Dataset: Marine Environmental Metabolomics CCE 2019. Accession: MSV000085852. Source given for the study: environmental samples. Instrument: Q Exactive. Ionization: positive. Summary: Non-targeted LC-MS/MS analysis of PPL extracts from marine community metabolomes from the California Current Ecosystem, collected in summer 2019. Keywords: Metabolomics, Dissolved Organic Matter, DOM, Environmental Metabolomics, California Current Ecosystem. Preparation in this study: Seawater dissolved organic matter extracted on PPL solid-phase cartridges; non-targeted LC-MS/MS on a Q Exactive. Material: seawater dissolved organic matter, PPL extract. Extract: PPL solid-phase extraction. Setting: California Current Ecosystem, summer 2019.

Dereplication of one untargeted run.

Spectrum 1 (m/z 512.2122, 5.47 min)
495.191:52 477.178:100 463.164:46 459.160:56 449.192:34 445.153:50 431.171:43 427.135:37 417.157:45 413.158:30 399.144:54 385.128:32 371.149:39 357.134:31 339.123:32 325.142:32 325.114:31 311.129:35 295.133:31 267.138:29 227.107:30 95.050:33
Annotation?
Composition C24H34NO11+; not identified further. Estimated probability 1.00.
Annotated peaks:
95.050 = C6H7O+
227.107 = C15H15O2+
267.138 = C18H19O2+
325.114 = C12H21O10+ (C12H13NO lost)
371.149 = C21H23O6+ (C3H11NO5 lost)
399.144 = C22H23O7+ (C2H11NO4 lost)
417.157 = C22H25O8+ (C2H9NO3 lost)
431.171 = C23H27O8+ (CH7NO3 lost)
449.192 = C19H31NO11+•
477.178 = C24H29O10+ (H2O + NH3 lost)

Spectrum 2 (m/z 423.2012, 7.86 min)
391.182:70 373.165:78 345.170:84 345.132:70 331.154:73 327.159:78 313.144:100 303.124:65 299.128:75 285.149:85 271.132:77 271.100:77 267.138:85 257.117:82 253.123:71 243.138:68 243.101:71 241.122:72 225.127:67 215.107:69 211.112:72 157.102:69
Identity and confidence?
Likely formula C22H30O8 ([M+H]+, ion C22H31O8+). Estimated probability 0.90.
Annotated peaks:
157.102 = C12H13+
211.112 = C15H15O+
215.107 = C14H15O2+
241.122 = C16H17O2+ (C6H14O6 lost)
243.138 = C16H19O2+ (C6H12O6 lost)
285.149 = C18H21O3+ (C4H10O5 lost)
303.124 = C17H19O5+ (C5H12O3 lost)
313.144 = C19H21O4+ (C3H10O4 lost)
327.159 = C20H23O4+ (C2H8O4 lost)
331.154 = C19H23O5+ (C3H8O3 lost)
345.170 = C20H25O5+ (C2H6O3 lost)
373.165 = C21H25O6+ (CH6O2 lost)

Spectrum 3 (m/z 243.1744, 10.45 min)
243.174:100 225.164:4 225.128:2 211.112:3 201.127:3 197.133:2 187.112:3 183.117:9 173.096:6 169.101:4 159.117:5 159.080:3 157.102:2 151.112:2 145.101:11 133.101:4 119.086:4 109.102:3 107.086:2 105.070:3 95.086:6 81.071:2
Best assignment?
Composition C17H23O+; not identified further. Estimated probability 1.00.
Annotated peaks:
81.071 = C6H9+ (C11H14O lost)
95.086 = C7H11+ (C10H12O lost)
105.070 = C8H9+ (C9H14O lost)
107.086 = C8H11+ (C9H12O lost)
109.102 = C8H13+ (C9H10O lost)
119.086 = C9H11+ (C8H12O lost)
133.101 = C10H13+ (C7H10O lost)
145.101 = C11H13+ (C6H10O lost)
151.112 = C10H15O+ (C7H8 lost)
157.102 = C12H13+ (C5H10O lost)
159.080 = C11H11O+ (C6H12 lost)
159.117 = C12H15+ (C5H8O lost)
173.096 = C12H13O+ (C5H10 lost)
183.117 = C14H15+ (C3H8O lost)
187.112 = C13H15O+ (C4H8 lost)
197.133 = C15H17+ (C2H6O lost)
201.127 = C14H17O+ (C3H6 lost)
225.164 = C17H21+ (H2O lost)
243.174 = C17H23O+ precursor

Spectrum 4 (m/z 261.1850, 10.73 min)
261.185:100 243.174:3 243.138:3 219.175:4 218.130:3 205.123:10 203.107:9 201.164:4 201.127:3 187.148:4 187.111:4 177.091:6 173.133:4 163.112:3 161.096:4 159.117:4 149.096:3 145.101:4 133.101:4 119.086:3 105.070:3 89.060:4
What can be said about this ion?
Composition C17H25O2+; not identified further. Estimated probability 0.99.
Annotated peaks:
105.070 = C8H9+ (C9H16O2 lost)
119.086 = C9H11+ (C8H14O2 lost)
133.101 = C10H13+ (C7H12O2 lost)
145.101 = C11H13+ (C6H12O2 lost)
149.096 = C10H13O+ (C7H12O lost)
159.117 = C12H15+ (C5H10O2 lost)
161.096 = C11H13O+ (C6H12O lost)
163.112 = C11H15O+ (C6H10O lost)
173.133 = C13H17+ (C4H8O2 lost)
177.091 = C11H13O2+ (C6H12 lost)
187.148 = C14H19+ (C3H6O2 lost)
201.127 = C14H17O+ (C3H8O lost)
201.164 = C15H21+ (C2H4O2 lost)
203.107 = C13H15O2+ (C4H10 lost)
205.123 = C13H17O2+ (C4H8 lost)
218.130 = C14H18O2+•
219.175 = C15H23O+ (C2H2O lost)
243.174 = C17H23O+ (H2O lost)
261.185 = C17H25O2+ precursor

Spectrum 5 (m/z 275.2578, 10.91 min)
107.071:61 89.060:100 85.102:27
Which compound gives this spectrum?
Composition C16H35O3+; not identified further. Likely class: Organooxygen compounds. Estimated probability 1.00.
Annotated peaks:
85.102 = C6H13+ (C10H22O3 lost)
107.071 = C4H11O3+ (C12H24 lost)

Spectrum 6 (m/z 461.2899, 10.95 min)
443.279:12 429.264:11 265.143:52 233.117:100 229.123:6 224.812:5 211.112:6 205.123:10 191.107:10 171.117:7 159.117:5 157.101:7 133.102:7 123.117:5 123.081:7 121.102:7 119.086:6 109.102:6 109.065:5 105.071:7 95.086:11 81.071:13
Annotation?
Best ion formula, uncertain: C27H41O6+. Estimated probability 0.89.
Annotated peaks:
81.071 = C6H9+
95.086 = C7H11+
105.071 = C8H9+
109.065 = C7H9O+
109.102 = C8H13+
119.086 = C9H11+
121.102 = C9H13+
123.081 = C8H11O+
123.117 = C9H15+
133.102 = C10H13+
157.101 = C12H13+
159.117 = C12H15+
171.117 = C13H15+
191.107 = C12H15O2+
205.123 = C13H17O2+
211.112 = C15H15O+
229.123 = C15H17O2+
233.117 = C14H17O3+
265.143 = C15H21O4+ (C12H20O2 lost)
429.264 = C26H37O5+ (CH4O lost)
443.279 = C27H39O5+ (H2O lost)

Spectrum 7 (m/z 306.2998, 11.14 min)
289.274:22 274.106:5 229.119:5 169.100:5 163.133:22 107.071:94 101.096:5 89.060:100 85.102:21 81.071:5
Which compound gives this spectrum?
Likely formula C17H36O3 ([M+NH4]+, ion C17H40NO3+). Likely class: Organooxygen compounds. Estimated probability 0.91.
Annotated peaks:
81.071 = C6H9+
85.102 = C6H13+
101.096 = C6H13O+
107.071 = C4H11O3+ (C13H29N lost)
163.133 = C8H19O3+ (C9H21N lost)
289.274 = C17H37O3+ (NH3 lost)
Candidates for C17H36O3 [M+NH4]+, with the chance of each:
16% 2-(2-tridecoxyethoxy)ethanol, CCCCCCCCCCCCCOCCOCCO
8% 2-[2-(11-methyldodecoxy)ethoxy]ethanol, CC(C)CCCCCCCCCCOCCOCCO
3% CCC(C)CCCCCCCCCOCCOCCO (in silico)
73% not listed

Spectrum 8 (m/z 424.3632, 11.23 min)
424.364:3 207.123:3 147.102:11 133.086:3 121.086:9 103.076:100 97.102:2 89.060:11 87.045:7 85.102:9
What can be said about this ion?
Likely formula C22H46O6 ([M+NH4]+, ion C22H50NO6+). Likely class: Organooxygen compounds. Estimated probability 0.97.
Annotated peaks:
85.102 = C6H13+
87.045 = C4H7O2+
103.076 = C5H11O2+
121.086 = C5H13O3+
147.102 = C7H15O3+
424.364 = C22H50NO6+ precursor

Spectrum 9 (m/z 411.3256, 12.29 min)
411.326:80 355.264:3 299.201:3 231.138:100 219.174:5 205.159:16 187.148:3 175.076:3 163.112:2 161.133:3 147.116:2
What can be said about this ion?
Composition C28H43O2+; not identified further. Estimated probability 0.99.
Annotated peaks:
205.159 = C14H21O+
231.138 = C15H19O2+ (C13H24 lost)
411.326 = C28H43O2+ precursor
